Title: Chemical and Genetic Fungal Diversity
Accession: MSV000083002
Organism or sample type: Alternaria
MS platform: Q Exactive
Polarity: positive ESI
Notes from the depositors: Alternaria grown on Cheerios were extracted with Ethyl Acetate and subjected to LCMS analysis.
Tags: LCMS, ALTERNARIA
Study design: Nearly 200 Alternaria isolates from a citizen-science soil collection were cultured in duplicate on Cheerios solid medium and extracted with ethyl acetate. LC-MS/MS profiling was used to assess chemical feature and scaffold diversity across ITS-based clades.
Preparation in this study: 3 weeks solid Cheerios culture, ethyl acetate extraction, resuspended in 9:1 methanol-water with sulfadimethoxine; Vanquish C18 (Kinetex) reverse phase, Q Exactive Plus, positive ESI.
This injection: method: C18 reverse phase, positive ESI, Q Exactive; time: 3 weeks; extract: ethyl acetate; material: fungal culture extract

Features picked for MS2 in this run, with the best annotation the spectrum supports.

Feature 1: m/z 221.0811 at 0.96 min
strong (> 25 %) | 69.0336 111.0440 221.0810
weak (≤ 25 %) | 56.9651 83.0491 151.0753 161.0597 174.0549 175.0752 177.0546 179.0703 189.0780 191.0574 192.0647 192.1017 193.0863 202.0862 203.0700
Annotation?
The ion is C12H13O4+. Confidence 0.99.
Peak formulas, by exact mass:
  69.0336 C4H5O+
  83.0491 C5H7O+
  111.0440 C6H7O2+
  151.0753 C9H11O2+ loss of C3H2O2
  161.0597 C10H9O2+ loss of C2H4O2
  175.0752 C11H11O2+ loss of CH2O2
  177.0546 C10H9O3+ loss of C2H4O
  179.0703 C10H11O3+ loss of C2H2O
  193.0863 C11H13O3+ loss of CO
  203.0700 C12H11O3+ loss of H2O
  221.0810 C12H13O4+ precursor

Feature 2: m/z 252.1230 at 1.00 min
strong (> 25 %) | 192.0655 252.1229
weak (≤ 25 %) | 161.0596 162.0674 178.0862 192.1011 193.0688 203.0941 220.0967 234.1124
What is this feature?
The ion is C13H18NO4+. Confidence 0.99.
Peak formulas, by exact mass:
  161.0596 C10H9O2+ loss of C3H9NO2
  178.0862 C10H12NO2+ loss of C3H6O2
  192.0655 C10H10NO3+ loss of C3H8O
  192.1011 C11H14NO2+ loss of C2H4O2
  203.0941 C12H13NO2+•
  220.0967 C12H14NO3+ loss of CH4O
  234.1124 C13H16NO3+ loss of H2O
  252.1229 C13H18NO4+ precursor

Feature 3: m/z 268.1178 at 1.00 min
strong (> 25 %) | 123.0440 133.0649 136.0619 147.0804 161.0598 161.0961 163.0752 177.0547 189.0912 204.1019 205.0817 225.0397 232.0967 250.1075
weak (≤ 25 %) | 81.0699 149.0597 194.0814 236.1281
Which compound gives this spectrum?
The ion is C13H18NO5+. Confidence 0.96.
Peak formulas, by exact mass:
  81.0699 C6H9+
  123.0440 C7H7O2+
  133.0649 C9H9O+
  147.0804 C10H11O+
  149.0597 C9H9O2+
  161.0598 C10H9O2+
  161.0961 C11H13O+
  163.0752 C10H11O2+
  177.0547 C10H9O3+ loss of C3H9NO2
  189.0912 C12H13O2+ loss of CH5NO3
  194.0814 C10H12NO3+ loss of C3H6O2
  204.1019 C12H14NO2+ loss of CH2O2 + H2O
  232.0967 C13H14NO3+ loss of 2 H2O
  250.1075 C13H16NO4+ loss of H2O
